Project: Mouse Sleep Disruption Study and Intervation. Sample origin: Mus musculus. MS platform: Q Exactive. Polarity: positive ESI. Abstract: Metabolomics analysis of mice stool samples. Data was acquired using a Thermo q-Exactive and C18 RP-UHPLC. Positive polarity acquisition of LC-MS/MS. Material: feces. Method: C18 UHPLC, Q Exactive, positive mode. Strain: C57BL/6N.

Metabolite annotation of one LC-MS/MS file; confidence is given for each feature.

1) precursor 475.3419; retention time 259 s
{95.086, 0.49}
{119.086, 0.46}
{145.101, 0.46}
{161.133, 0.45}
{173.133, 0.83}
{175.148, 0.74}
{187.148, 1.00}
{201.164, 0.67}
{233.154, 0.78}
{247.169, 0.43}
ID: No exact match. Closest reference: ilexgeninA, CC1CCC2(C(=O)O)CCC3(C)C(=CCC4C5(C)CCC(O)C(C)(C(=O)O)C5CCC43C)C2C1(C)O ([M+H]+ 503.3367), shifted by -27.9949 (-CO). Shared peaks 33, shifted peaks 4. That gives C29H46O5 ([M+H]+). The scaffold is a hypothesis.

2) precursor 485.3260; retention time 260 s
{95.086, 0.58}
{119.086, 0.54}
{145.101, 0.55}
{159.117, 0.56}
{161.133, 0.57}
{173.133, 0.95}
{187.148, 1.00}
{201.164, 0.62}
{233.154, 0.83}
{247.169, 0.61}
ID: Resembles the [M+H]+ spectrum of a known compound (C=C(C)C1CCC2(C(=O)O)CCC3(C)C(CCC4C5(C)CCC(=O)C(C)(C)C5C(O)CC43C)C12, m/z 471.3469); the precursor differs by +O -H2. 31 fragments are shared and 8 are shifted. Formula C30H44O5, [M+H]+. Suggests CH2 oxidized to a carbonyl. The formula is firmer than the structure.

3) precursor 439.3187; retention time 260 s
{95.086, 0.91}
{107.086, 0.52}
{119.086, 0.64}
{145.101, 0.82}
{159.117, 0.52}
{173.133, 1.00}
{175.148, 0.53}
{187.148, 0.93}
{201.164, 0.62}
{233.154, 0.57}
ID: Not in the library, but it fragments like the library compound (CC(=CCCC(C)C1CCC2(C)C3=CCC4C(C)(C)C(=O)CCC4(C)C3CCC12C)C(=O)O) offset by -16.0313 = -CH4. (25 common, 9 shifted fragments) Likely C29H42O3, observed as [M+H]+. The formula is firmer than the structure.

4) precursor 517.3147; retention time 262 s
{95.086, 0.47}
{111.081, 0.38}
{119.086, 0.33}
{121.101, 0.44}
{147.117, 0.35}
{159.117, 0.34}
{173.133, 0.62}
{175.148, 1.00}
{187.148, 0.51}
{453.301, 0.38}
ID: Fragments: 187.148 C14H19+, 175.148 C13H19+, 173.133 C13H17+. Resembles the [M+H]+ spectrum of ilexgeninA (CC1CCC2(C(=O)O)CCC3(C)C(=CCC4C5(C)CCC(O)C(C)(C(=O)O)C5CCC43C)C2C1(C)O, m/z 503.3367); the precursor differs by +O -H2. (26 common, 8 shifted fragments) So [M+H]+ of C30H44O7. Most simply CH2 oxidized to a carbonyl, position undetermined. Treat the relationship as a lead only.

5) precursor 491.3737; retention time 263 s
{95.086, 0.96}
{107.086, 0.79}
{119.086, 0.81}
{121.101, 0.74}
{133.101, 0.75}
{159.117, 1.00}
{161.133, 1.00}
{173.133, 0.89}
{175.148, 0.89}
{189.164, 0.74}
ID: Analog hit: Protopanaxatriol | CC(C)=CCCC(C)(O)C1CCC2(C)C1C(O)CC1C3(C)CCC(O)C(C)(C)C3C(O)CC12C | [M+H]+ | delta +13.9793 | +O -H2. (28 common, 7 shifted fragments) That gives C30H50O5 ([M+H]+). The link is tentative.

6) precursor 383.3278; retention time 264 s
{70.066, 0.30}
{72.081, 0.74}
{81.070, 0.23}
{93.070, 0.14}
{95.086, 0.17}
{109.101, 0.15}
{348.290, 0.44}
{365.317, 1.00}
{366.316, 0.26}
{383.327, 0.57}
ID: Main product ions: 365.317 C22H41N2O2+, 72.081 C4H10N+. C22H43N2O3+; most likely C22H42N2O3 as [M+H]+. No structure assigned. Confidence 0.95.

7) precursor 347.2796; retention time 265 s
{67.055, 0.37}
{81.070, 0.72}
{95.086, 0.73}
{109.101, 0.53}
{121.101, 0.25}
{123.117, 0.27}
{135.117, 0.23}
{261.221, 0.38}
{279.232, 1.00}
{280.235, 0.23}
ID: C19H39O5+; most likely C19H38O5 as [M+H]+. No structure assigned. Confidence 0.98.
Structure candidates for C19H38O5 [M+H]+, most likely first: 0.04 methyl 9,10,18-trihydroxyoctadecanoate, COC(=O)CCCCCCCC(O)C(O)CCCCCCCCO; 0.04 9,18-dihydroxy-10-methoxyoctadecanoic acid, COC(CCCCCCCCO)C(O)CCCCCCCC(=O)O; 0.04 10,18-dihydroxy-9-methoxyoctadecanoic acid, COC(CCCCCCCC(=O)O)C(O)CCCCCCCCO; 0.88 not listed

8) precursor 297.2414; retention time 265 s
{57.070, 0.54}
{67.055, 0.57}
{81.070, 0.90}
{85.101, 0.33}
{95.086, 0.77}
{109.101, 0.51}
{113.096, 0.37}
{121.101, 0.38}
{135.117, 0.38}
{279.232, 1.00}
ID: Assigned ions: 279.232 C18H31O2+, 109.101 C8H13+, 95.086 C7H11+, 81.070 C6H9+, 67.055 C5H7+, 57.070 C4H9+. Ion formula C18H33O3+; adduct and structure open. Confidence 1.00.

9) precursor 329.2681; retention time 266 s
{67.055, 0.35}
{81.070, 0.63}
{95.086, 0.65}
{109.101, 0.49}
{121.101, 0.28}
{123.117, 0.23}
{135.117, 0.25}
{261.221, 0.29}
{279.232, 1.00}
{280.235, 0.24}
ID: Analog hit: FA 18:1;O methyl ester | [M+H-H2O]+ | delta +34.0055 | +H2O2. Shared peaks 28, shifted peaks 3. That gives C19H37O4+. The scaffold is a hypothesis.

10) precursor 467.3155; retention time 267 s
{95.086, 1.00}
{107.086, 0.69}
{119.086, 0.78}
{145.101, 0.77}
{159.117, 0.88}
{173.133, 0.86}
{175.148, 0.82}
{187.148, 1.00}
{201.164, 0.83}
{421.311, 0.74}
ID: Assigned ions: 187.148 C14H19+, 95.086 C7H11+. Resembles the [M+H-H2O]+ spectrum of Asiatic Acid (CC1CCC2(C(=O)O)CCC3(C)C(=CCC4C5(C)CC(O)C(O)C(C)(CO)C5CCC43C)C2C1C, m/z 471.3469); the precursor differs by -H4. (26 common, 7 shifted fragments) Ion formula C30H43O4+. The link is tentative.

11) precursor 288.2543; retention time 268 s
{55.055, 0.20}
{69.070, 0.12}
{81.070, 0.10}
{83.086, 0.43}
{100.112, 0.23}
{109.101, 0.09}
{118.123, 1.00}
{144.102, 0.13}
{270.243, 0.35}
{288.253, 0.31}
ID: C16H34NO3+; most likely C16H33NO3 as [M+H]+. No structure assigned. Confidence 0.96.

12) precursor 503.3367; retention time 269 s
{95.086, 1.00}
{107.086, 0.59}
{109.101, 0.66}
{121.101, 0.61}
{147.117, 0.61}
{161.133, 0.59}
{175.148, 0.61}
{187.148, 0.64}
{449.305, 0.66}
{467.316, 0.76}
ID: Fragments: 467.316 C30H43O4+, 95.086 C7H11+. C30H47O6+; most likely C30H46O6 as [M+H]+. No structure assigned. Confidence 0.84.

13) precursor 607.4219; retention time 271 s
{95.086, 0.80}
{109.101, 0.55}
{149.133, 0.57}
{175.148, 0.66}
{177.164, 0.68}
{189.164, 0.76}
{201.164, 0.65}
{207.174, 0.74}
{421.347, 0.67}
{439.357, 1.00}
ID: Main product ions: 439.357 C30H47O2+, 207.174 C14H23O+, 189.164 C14H21+, 95.086 C7H11+. C35H59O8+; most likely C35H58O8 as [M+H]+. No structure assigned. Likely class: Prenol lipids. Confidence 0.96.
Structure candidates for C35H58O8 [M+H]+, most likely first: 0.13 CC1(C)CC2C3=CCC4C5(C)CCC(O)C(C)(CO)C5CCC4(C)C3(C)CCC2(C)C(OC2OCC(O)C(O)C2O)C1O; 0.05 CC1(C)CC2C3=CCC4C5(C)CCC(O)C(C)(CO)C5CCC4(C)C3(C)CCC2(C)C(O)C1OC1OCC(O)C(O)C1O; 0.82 not listed

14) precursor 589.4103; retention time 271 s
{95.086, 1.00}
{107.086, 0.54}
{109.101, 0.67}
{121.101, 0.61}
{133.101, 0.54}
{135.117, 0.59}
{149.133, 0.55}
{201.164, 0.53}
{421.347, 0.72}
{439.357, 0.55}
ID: Peaks explained: 421.347 C30H45O+, 95.086 C7H11+. Ion formula C35H57O7+; adduct and structure open. Likely class: Prenol lipids. Confidence 1.00.

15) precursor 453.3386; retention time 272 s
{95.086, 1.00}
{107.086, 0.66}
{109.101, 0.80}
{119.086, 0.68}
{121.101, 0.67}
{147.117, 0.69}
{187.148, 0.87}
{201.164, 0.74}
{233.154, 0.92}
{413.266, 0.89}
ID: Ion formula C30H45O3+; adduct and structure open. Confidence 1.00.

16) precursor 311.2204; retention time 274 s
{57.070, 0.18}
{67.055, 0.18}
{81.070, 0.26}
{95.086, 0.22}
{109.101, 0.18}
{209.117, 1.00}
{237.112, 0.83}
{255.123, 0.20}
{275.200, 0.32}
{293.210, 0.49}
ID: Ion formula C18H31O4+; adduct and structure open. Confidence 1.00.

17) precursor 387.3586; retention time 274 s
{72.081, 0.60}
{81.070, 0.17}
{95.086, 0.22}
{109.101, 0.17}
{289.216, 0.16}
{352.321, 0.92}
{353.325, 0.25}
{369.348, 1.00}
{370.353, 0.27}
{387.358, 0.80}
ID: C22H47N2O3+; most likely C22H46N2O3 as [M+H]+. No structure assigned. Confidence 0.95.
Structure candidates for C22H46N2O3 [M+H]+, most likely first: 0.11 CCCCCCCCC(O)C(O)CCCCCCCC(=O)NCCCCN (in silico); 0.89 not listed

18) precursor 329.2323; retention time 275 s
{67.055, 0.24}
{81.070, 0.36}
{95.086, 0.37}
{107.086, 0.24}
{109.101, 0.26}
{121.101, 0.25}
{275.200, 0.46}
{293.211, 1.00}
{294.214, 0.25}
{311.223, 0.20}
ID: Ion formula C18H33O5+; adduct and structure open. Likely class: Fatty Acyls. Confidence 1.00.

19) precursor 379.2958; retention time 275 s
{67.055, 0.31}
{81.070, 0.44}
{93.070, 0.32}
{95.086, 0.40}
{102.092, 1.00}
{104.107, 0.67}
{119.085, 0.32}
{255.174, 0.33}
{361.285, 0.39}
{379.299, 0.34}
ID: Ion formula probably C22H39N2O3+. Confidence 0.53.

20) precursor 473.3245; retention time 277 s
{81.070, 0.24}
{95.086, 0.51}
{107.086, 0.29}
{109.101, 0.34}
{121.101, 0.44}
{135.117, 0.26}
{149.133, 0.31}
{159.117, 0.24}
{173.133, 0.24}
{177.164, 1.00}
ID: C29H45O5+; most likely C29H44O5 as [M+H]+. No structure assigned. Confidence 0.94.
